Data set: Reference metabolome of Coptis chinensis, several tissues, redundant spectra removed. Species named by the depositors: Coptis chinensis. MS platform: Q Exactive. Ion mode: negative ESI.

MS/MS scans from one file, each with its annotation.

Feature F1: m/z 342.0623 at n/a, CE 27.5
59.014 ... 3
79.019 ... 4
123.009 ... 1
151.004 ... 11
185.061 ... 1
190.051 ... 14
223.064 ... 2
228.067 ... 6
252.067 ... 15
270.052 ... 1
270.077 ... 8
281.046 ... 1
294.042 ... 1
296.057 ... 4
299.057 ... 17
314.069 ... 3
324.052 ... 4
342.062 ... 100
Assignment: Composition C17H12NO7-; not identified further.
Fragment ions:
  m/z 342.062 C17H12NO7- precursor
  m/z 324.052 C17H10NO6- (H2O lost)
  m/z 299.057 C16H11O6- (HNCO lost)
  m/z 296.057 C16H10NO5- (CH2O2 lost)
  m/z 281.046 C16H9O5- (CH3NO2 lost)
  m/z 270.077 C15H12NO4- (C2O3 lost)
  m/z 252.067 C15H10NO3- (C2H2O4 lost)
  m/z 228.067 C13H10NO3-
  m/z 223.064 C14H9NO2-•
  m/z 190.051 C10H8NO3-
  m/z 185.061 C12H9O2-
  m/z 79.019 C5H3O-
  m/z 59.014 C2H3O2-

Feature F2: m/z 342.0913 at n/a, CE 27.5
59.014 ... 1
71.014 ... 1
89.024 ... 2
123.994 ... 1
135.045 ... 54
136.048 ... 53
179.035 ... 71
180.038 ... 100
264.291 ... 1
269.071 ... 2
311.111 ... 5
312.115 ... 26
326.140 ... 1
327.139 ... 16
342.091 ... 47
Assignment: Not annotated.

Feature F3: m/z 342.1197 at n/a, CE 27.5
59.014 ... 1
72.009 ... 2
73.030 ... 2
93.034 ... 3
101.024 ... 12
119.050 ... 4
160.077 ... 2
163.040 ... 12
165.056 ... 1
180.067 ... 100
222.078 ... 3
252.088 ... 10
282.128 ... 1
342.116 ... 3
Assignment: C15H20NO8-; most likely C15H21NO8 as [M-H]-. No structure assigned.
Fragment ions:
  m/z 342.116 C15H20NO8- precursor
  m/z 252.088 C12H14NO5- (C3H6O3 lost)
  m/z 180.067 C9H10NO3-
  m/z 163.040 C9H7O3-
  m/z 101.024 C4H5O3-
Ranked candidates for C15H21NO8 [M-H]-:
  beta-Glucopyranosyl-O-tyrosine, NC(Cc1ccc(OC2OC(CO)C(O)C(O)C2O)cc1)C(=O)O: 6%
  NC(Cc1ccc(O)cc1)C(=O)OCC1(O)OC(CO)C(O)C1O: 5%
  other: 89%

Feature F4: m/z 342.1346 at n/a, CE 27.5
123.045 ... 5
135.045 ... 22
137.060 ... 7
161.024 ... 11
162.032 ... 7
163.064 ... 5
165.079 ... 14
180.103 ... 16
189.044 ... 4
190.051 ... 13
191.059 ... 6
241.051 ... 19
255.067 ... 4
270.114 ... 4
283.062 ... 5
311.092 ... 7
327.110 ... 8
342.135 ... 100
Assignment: Composition C19H20NO5-; not identified further.
Fragment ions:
  m/z 342.135 C19H20NO5- precursor
  m/z 327.110 C18H17NO5-•
  m/z 311.092 C18H15O5- (CH5N lost)
  m/z 283.062 C16H11O5- (C3H9N lost)
  m/z 270.114 C16H16NO3- (C3H4O2 lost)
  m/z 255.067 C15H11O4- (C4H9NO lost)
  m/z 241.051 C14H9O4-
  m/z 191.059 C10H9NO3-•
  m/z 190.051 C10H8NO3-
  m/z 189.044 C10H7NO3-•
  m/z 180.103 C10H14NO2-
  m/z 165.079 C9H11NO2-•
  m/z 163.064 C9H9NO2-•
  m/z 162.032 C9H6O3-•
  m/z 161.024 C9H5O3-
  m/z 137.060 C8H9O2-
  m/z 135.045 C8H7O2-
  m/z 123.045 C7H7O2-

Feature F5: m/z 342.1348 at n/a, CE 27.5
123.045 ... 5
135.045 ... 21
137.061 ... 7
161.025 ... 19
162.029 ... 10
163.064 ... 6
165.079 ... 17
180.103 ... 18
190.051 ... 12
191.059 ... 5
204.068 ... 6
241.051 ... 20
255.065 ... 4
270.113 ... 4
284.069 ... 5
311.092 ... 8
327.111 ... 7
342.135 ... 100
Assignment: Composition C19H20NO5-; not identified further.
Fragment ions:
  m/z 342.135 C19H20NO5- precursor
  m/z 327.111 C18H17NO5-•
  m/z 311.092 C18H15O5- (CH5N lost)
  m/z 284.069 C16H12O5-•
  m/z 270.113 C16H16NO3- (C3H4O2 lost)
  m/z 255.065 C15H11O4- (C4H9NO lost)
  m/z 241.051 C14H9O4-
  m/z 204.068 C11H10NO3-
  m/z 191.059 C10H9NO3-•
  m/z 190.051 C10H8NO3-
  m/z 180.103 C10H14NO2-
  m/z 165.079 C9H11NO2-•
  m/z 163.064 C9H9NO2-•
  m/z 161.025 C9H5O3-
  m/z 137.061 C8H9O2-
  m/z 135.045 C8H7O2-
  m/z 123.045 C7H7O2-

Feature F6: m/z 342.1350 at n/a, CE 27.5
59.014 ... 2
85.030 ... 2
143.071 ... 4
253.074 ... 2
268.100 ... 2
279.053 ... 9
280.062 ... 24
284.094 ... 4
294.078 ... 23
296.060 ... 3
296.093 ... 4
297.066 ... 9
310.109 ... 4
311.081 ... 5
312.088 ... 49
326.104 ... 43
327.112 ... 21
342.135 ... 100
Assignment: C19H20NO5-; most likely C19H21NO5 as [M-H]-. No structure assigned.
Fragment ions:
  m/z 342.135 C19H20NO5- precursor
  m/z 327.112 C18H17NO5-•
  m/z 326.104 C18H16NO5- (CH4 lost)
  m/z 312.088 C17H14NO5- (C2H6 lost)
  m/z 310.109 C18H16NO4- (CH4O lost)
  m/z 296.093 C17H14NO4- (C2H6O lost)
  m/z 294.078 C17H12NO4- (C2H8O lost)
  m/z 284.094 C16H14NO4- (C3H6O lost)
  m/z 280.062 C16H10NO4- (C3H10O lost)
  m/z 143.071 C7H11O3-

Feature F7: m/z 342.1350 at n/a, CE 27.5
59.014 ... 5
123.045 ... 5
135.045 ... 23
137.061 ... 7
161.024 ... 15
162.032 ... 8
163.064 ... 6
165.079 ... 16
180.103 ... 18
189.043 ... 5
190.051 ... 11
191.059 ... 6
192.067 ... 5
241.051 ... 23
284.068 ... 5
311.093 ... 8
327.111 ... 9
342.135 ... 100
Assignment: C19H20NO5-; most likely C19H21NO5 as [M-H]-. No structure assigned.
Fragment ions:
  m/z 342.135 C19H20NO5- precursor
  m/z 327.111 C18H17NO5-•
  m/z 311.093 C18H15O5- (CH5N lost)
  m/z 284.068 C16H12O5-•
  m/z 241.051 C14H9O4-
  m/z 192.067 C10H10NO3-
  m/z 191.059 C10H9NO3-•
  m/z 190.051 C10H8NO3-
  m/z 189.043 C10H7NO3-•
  m/z 180.103 C10H14NO2-
  m/z 165.079 C9H11NO2-•
  m/z 163.064 C9H9NO2-•
  m/z 162.032 C9H6O3-•
  m/z 161.024 C9H5O3-
  m/z 137.061 C8H9O2-
  m/z 135.045 C8H7O2-
  m/z 123.045 C7H7O2-
  m/z 59.014 C2H3O2-

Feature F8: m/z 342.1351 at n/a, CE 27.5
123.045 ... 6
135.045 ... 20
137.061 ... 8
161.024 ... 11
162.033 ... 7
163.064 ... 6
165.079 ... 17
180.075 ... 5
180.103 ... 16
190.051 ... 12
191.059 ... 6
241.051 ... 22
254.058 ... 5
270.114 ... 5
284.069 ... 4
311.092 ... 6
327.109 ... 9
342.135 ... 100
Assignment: C19H20NO5-; most likely C19H21NO5 as [M-H]-. No structure assigned.
Fragment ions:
  m/z 342.135 C19H20NO5- precursor
  m/z 311.092 C18H15O5- (CH5N lost)
  m/z 284.069 C16H12O5-•
  m/z 270.114 C16H16NO3- (C3H4O2 lost)
  m/z 254.058 C15H10O4-•
  m/z 241.051 C14H9O4-
  m/z 191.059 C10H9NO3-•
  m/z 190.051 C10H8NO3-
  m/z 180.103 C10H14NO2-
  m/z 165.079 C9H11NO2-•
  m/z 163.064 C9H9NO2-•
  m/z 162.033 C9H6O3-•
  m/z 161.024 C9H5O3-
  m/z 137.061 C8H9O2-
  m/z 135.045 C8H7O2-
  m/z 123.045 C7H7O2-

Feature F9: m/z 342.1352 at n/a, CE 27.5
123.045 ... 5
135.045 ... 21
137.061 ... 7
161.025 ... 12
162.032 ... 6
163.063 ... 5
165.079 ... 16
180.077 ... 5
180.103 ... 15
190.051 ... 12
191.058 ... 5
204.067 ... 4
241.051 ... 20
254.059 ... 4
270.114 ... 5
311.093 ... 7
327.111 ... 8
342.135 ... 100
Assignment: C19H20NO5-; most likely C19H21NO5 as [M-H]-. No structure assigned.
Fragment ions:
  m/z 342.135 C19H20NO5- precursor
  m/z 327.111 C18H17NO5-•
  m/z 311.093 C18H15O5- (CH5N lost)
  m/z 270.114 C16H16NO3- (C3H4O2 lost)
  m/z 254.059 C15H10O4-•
  m/z 241.051 C14H9O4-
  m/z 204.067 C11H10NO3-
  m/z 191.058 C10H9NO3-•
  m/z 190.051 C10H8NO3-
  m/z 180.103 C10H14NO2-
  m/z 165.079 C9H11NO2-•
  m/z 163.063 C9H9NO2-•
  m/z 162.032 C9H6O3-•
  m/z 161.025 C9H5O3-
  m/z 137.061 C8H9O2-
  m/z 135.045 C8H7O2-
  m/z 123.045 C7H7O2-

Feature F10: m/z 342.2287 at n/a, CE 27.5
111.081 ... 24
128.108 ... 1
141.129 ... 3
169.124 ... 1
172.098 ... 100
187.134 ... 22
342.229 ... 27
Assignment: Best ion formula, uncertain: C18H32NO5-.
Fragment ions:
  m/z 342.229 C18H32NO5- precursor
  m/z 187.134 C10H19O3-
  m/z 172.098 C8H14NO3-
  m/z 111.081 C7H11O-

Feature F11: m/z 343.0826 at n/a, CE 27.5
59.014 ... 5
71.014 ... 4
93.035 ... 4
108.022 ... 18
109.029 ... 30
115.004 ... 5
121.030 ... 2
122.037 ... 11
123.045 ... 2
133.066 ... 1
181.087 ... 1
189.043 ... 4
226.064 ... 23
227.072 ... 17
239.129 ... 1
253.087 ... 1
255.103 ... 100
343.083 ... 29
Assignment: C18H15O7-; most likely C18H16O7 as [M-H]-. No structure assigned.
Fragment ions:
  m/z 343.083 C18H15O7- precursor
  m/z 255.103 C16H15O3- (C2O4 lost)
  m/z 227.072 C14H11O3-
  m/z 226.064 C14H10O3-•
  m/z 122.037 C7H6O2-•
  m/z 115.004 C4H3O4-
  m/z 109.029 C6H5O2-
  m/z 108.022 C6H4O2-•
  m/z 59.014 C2H3O2-

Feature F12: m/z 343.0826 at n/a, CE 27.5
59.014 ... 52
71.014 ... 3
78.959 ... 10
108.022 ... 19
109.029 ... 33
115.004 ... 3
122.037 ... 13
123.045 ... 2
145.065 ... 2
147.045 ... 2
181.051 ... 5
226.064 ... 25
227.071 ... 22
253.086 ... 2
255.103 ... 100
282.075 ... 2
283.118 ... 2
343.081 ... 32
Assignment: C18H15O7-; most likely C18H16O7 as [M-H]-. No structure assigned.
Fragment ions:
  m/z 343.081 C18H15O7- precursor
  m/z 255.103 C16H15O3- (C2O4 lost)
  m/z 227.071 C14H11O3-
  m/z 226.064 C14H10O3-•
  m/z 181.051 C9H9O4-
  m/z 122.037 C7H6O2-•
  m/z 109.029 C6H5O2-
  m/z 108.022 C6H4O2-•
  m/z 59.014 C2H3O2-

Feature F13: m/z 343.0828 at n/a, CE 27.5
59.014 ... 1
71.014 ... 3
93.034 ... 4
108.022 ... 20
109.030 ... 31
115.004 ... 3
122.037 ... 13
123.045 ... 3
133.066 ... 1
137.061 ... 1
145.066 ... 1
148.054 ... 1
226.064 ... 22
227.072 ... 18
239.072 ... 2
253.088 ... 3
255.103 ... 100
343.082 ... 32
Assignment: C18H15O7-; most likely C18H16O7 as [M-H]-. No structure assigned.
Fragment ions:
  m/z 343.082 C18H15O7- precursor
  m/z 255.103 C16H15O3- (C2O4 lost)
  m/z 227.072 C14H11O3-
  m/z 226.064 C14H10O3-•
  m/z 122.037 C7H6O2-•
  m/z 109.030 C6H5O2-
  m/z 108.022 C6H4O2-•
  m/z 93.034 C6H5O-

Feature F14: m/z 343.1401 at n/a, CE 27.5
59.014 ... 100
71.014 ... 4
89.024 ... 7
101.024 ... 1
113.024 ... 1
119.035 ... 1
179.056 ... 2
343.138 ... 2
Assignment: C16H23O8-; most likely C16H24O8 as [M-H]-. No structure assigned.
Fragment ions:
  m/z 343.138 C16H23O8- precursor
  m/z 89.024 C3H5O3-
  m/z 59.014 C2H3O2-

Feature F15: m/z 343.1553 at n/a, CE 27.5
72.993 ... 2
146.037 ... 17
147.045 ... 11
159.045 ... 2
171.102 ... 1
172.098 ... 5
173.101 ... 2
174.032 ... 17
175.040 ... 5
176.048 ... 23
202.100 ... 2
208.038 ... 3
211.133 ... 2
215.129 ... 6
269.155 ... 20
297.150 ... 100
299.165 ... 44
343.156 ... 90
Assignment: Composition C20H23O5-; not identified further.
Fragment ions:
  m/z 343.156 C20H23O5- precursor
  m/z 299.165 C19H23O3- (CO2 lost)
  m/z 297.150 C19H21O3- (CH2O2 lost)
  m/z 269.155 C18H21O2- (C2H2O3 lost)
  m/z 176.048 C10H8O3-•
  m/z 175.040 C10H7O3-
  m/z 174.032 C10H6O3-•
  m/z 147.045 C9H7O2-
  m/z 146.037 C9H6O2-•

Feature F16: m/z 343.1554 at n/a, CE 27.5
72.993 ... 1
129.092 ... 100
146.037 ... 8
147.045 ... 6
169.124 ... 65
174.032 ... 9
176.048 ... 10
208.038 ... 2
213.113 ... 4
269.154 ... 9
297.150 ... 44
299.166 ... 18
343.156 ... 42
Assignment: Composition C20H23O5-; not identified further.
Fragment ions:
  m/z 343.156 C20H23O5- precursor
  m/z 299.166 C19H23O3- (CO2 lost)
  m/z 297.150 C19H21O3- (CH2O2 lost)
  m/z 269.154 C18H21O2- (C2H2O3 lost)
  m/z 213.113 C11H17O4-
  m/z 176.048 C10H8O3-•
  m/z 169.124 C10H17O2-
  m/z 147.045 C9H7O2-
  m/z 129.092 C7H13O2-

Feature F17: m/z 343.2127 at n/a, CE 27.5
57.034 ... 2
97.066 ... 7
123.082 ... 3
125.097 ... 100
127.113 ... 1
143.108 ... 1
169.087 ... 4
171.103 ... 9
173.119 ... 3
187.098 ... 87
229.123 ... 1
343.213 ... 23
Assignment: C18H31O6-; most likely C18H32O6 as [M-H]-. No structure assigned.
Fragment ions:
  m/z 343.213 C18H31O6- precursor
  m/z 187.098 C9H15O4-
  m/z 171.103 C9H15O3-
  m/z 125.097 C8H13O-
  m/z 97.066 C6H9O-

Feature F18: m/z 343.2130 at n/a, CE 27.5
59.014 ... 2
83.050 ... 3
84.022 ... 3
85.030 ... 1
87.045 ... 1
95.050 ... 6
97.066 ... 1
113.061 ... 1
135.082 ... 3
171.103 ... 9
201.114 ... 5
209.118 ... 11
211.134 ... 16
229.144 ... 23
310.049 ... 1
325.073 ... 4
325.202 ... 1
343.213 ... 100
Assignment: Composition C18H31O6-; not identified further. Likely class: Fatty Acyls.
Fragment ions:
  m/z 343.213 C18H31O6- precursor
  m/z 325.202 C18H29O5- (H2O lost)
  m/z 229.144 C12H21O4-
  m/z 211.134 C12H19O3-
  m/z 209.118 C12H17O3-
  m/z 201.114 C10H17O4-
  m/z 171.103 C9H15O3-
  m/z 135.082 C9H11O-
  m/z 113.061 C6H9O2-
  m/z 97.066 C6H9O-
  m/z 95.050 C6H7O-
  m/z 87.045 C4H7O2-
  m/z 85.030 C4H5O2-
  m/z 83.050 C5H7O-
  m/z 59.014 C2H3O2-

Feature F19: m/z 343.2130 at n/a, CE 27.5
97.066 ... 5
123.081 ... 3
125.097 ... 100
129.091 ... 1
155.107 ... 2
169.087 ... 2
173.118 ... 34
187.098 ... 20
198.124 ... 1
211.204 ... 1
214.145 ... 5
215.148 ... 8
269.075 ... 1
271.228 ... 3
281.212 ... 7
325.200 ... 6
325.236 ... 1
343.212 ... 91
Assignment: C18H31O6-; most likely C18H32O6 as [M-H]-. No structure assigned.
Fragment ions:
  m/z 343.212 C18H31O6- precursor
  m/z 281.212 C17H29O3- (CH2O3 lost)
  m/z 187.098 C9H15O4-
  m/z 173.118 C9H17O3-
  m/z 125.097 C8H13O-
  m/z 97.066 C6H9O-
Ranked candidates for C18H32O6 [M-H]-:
  O=C(O)CCCCCCCCOC(=O)CCCCCCCC(=O)O (in silico): 19%
  other: 81%

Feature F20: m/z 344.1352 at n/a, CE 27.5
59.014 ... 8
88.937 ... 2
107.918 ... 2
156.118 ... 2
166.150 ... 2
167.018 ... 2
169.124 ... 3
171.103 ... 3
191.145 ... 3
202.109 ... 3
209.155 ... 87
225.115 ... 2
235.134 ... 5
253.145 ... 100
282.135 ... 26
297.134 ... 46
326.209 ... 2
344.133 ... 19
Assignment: Precursor ion composition C15H22NO8-; no structure assigned.
Fragment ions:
  m/z 344.133 C15H22NO8- precursor
  m/z 282.135 C14H20NO5- (CH2O3 lost)
  m/z 253.145 C14H21O4- (CHNO4 lost)
  m/z 235.134 C14H19O3-
  m/z 209.155 C13H21O2-
  m/z 59.014 C2H3O2-

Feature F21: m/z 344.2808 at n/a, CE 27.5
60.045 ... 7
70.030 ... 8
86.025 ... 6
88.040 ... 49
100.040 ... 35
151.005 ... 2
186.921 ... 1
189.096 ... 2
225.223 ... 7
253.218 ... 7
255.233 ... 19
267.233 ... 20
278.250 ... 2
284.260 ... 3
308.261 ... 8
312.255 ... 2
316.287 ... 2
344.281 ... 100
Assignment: Composition C19H38NO4-; not identified further.
Fragment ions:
  m/z 344.281 C19H38NO4- precursor
  m/z 316.287 C18H38NO3- (CO lost)
  m/z 284.260 C17H34NO2- (C2H4O2 lost)
  m/z 267.233 C17H31O2- (C2H7NO2 lost)
  m/z 255.233 C16H31O2- (C3H7NO2 lost)
  m/z 253.218 C16H29O2- (C3H9NO2 lost)
  m/z 225.223 C15H29O-
  m/z 100.040 C4H6NO2-
  m/z 88.040 C3H6NO2-
  m/z 86.025 C3H4NO2-
  m/z 70.030 C3H4NO-
  m/z 60.045 C2H6NO-

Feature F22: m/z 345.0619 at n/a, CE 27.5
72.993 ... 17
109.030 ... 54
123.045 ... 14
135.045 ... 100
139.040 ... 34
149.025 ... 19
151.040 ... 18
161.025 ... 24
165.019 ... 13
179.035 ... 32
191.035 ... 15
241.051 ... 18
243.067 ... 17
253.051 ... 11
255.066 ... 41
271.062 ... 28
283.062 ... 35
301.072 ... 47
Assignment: C17H13O8-; most likely C17H14O8 as [M-H]-. No structure assigned.
Fragment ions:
  m/z 301.072 C16H13O6- (CO2 lost)
  m/z 283.062 C16H11O5- (CH2O3 lost)
  m/z 271.062 C15H11O5- (C2H2O3 lost)
  m/z 255.066 C15H11O4- (C2H2O4 lost)
  m/z 253.051 C15H9O4- (C2H4O4 lost)
  m/z 243.067 C14H11O4-
  m/z 241.051 C14H9O4-
  m/z 191.035 C10H7O4-
  m/z 179.035 C9H7O4-
  m/z 165.019 C8H5O4-
  m/z 161.025 C9H5O3-
  m/z 151.040 C8H7O3-
  m/z 149.025 C8H5O3-
  m/z 139.040 C7H7O3-
  m/z 135.045 C8H7O2-
  m/z 123.045 C7H7O2-
  m/z 109.030 C6H5O2-
  m/z 72.993 C2HO3-

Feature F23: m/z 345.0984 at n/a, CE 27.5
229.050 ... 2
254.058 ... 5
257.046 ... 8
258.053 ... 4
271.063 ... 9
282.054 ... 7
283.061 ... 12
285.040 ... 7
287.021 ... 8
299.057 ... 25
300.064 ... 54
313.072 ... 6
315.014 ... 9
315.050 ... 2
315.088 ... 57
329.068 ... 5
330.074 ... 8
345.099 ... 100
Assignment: Composition C18H17O7-; not identified further.
Fragment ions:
  m/z 345.099 C18H17O7- precursor
  m/z 330.074 C17H14O7-•
  m/z 329.068 C17H13O7- (CH4 lost)
  m/z 315.088 C17H15O6- (CH2O lost)
  m/z 313.072 C17H13O6- (CH4O lost)
  m/z 300.064 C16H12O6-•
  m/z 299.057 C16H11O6- (C2H6O lost)
  m/z 285.040 C15H9O6- (C3H8O lost)
  m/z 283.061 C16H11O5- (C2H6O2 lost)
  m/z 282.054 C16H10O5-•
  m/z 257.046 C14H9O5- (C4H8O2 lost)

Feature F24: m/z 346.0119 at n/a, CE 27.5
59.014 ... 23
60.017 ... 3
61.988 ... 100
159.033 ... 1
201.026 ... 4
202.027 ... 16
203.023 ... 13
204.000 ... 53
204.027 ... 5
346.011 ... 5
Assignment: Not annotated.

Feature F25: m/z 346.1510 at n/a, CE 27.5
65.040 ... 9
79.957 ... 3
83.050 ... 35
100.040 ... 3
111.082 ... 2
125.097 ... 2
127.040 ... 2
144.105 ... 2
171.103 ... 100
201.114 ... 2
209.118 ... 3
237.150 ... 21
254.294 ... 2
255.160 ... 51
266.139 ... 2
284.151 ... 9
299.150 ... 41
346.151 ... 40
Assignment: Precursor ion composition C15H24NO8-; no structure assigned.
Fragment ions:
  m/z 346.151 C15H24NO8- precursor
  m/z 284.151 C14H22NO5- (CH2O3 lost)
  m/z 255.160 C14H23O4- (CHNO4 lost)
  m/z 237.150 C14H21O3-
  m/z 171.103 C9H15O3-
  m/z 83.050 C5H7O-
  m/z 65.040 C5H5-

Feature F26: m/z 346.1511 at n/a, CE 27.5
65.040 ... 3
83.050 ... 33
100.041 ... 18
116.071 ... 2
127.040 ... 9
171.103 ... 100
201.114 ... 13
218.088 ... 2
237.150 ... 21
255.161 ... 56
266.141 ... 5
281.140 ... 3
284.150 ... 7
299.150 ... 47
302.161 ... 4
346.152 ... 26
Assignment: Precursor ion composition C15H24NO8-; no structure assigned.
Fragment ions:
  m/z 346.152 C15H24NO8- precursor
  m/z 284.150 C14H22NO5- (CH2O3 lost)
  m/z 255.161 C14H23O4- (CHNO4 lost)
  m/z 237.150 C14H21O3-
  m/z 201.114 C10H17O4-
  m/z 171.103 C9H15O3-
  m/z 127.040 C6H7O3-
  m/z 100.041 C4H6NO2-
  m/z 83.050 C5H7O-

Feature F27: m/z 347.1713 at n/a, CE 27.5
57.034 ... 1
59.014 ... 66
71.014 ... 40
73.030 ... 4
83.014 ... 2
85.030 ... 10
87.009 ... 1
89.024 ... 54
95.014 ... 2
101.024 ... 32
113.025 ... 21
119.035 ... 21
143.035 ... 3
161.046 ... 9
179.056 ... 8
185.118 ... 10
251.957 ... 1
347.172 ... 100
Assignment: C16H27O8-; most likely C16H28O8 as [M-H]-. No structure assigned.
Fragment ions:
  m/z 347.172 C16H27O8- precursor
  m/z 185.118 C10H17O3-
  m/z 179.056 C6H11O6-
  m/z 161.046 C6H9O5-
  m/z 143.035 C6H7O4-
  m/z 119.035 C4H7O4-
  m/z 113.025 C5H5O3-
  m/z 101.024 C4H5O3-
  m/z 89.024 C3H5O3-
  m/z 85.030 C4H5O2-
  m/z 73.030 C3H5O2-
  m/z 71.014 C3H3O2-
  m/z 59.014 C2H3O2-

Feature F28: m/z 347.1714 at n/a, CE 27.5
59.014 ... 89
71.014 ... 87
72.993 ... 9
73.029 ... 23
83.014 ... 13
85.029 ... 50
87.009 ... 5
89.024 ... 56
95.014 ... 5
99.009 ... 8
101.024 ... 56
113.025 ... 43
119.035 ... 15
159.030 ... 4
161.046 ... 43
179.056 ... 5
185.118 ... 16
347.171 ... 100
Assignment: C16H27O8-; most likely C16H28O8 as [M-H]-. No structure assigned.
Fragment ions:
  m/z 347.171 C16H27O8- precursor
  m/z 185.118 C10H17O3-
  m/z 179.056 C6H11O6-
  m/z 161.046 C6H9O5-
  m/z 159.030 C6H7O5-
  m/z 119.035 C4H7O4-
  m/z 113.025 C5H5O3-
  m/z 101.024 C4H5O3-
  m/z 99.009 C4H3O3-
  m/z 95.014 C5H3O2-
  m/z 89.024 C3H5O3-
  m/z 87.009 C3H3O3-
  m/z 85.029 C4H5O2-
  m/z 83.014 C4H3O2-
  m/z 73.029 C3H5O2-
  m/z 72.993 C2HO3-
  m/z 71.014 C3H3O2-
  m/z 59.014 C2H3O2-

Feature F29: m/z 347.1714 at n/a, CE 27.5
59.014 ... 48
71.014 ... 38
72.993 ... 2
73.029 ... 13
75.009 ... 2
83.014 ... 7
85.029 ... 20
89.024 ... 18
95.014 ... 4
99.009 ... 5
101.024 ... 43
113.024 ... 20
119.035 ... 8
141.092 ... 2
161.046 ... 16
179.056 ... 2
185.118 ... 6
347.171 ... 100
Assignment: C16H27O8-; most likely C16H28O8 as [M-H]-. No structure assigned.
Fragment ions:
  m/z 347.171 C16H27O8- precursor
  m/z 185.118 C10H17O3-
  m/z 161.046 C6H9O5-
  m/z 119.035 C4H7O4-
  m/z 113.024 C5H5O3-
  m/z 101.024 C4H5O3-
  m/z 99.009 C4H3O3-
  m/z 95.014 C5H3O2-
  m/z 89.024 C3H5O3-
  m/z 85.029 C4H5O2-
  m/z 83.014 C4H3O2-
  m/z 73.029 C3H5O2-
  m/z 72.993 C2HO3-
  m/z 71.014 C3H3O2-
  m/z 59.014 C2H3O2-
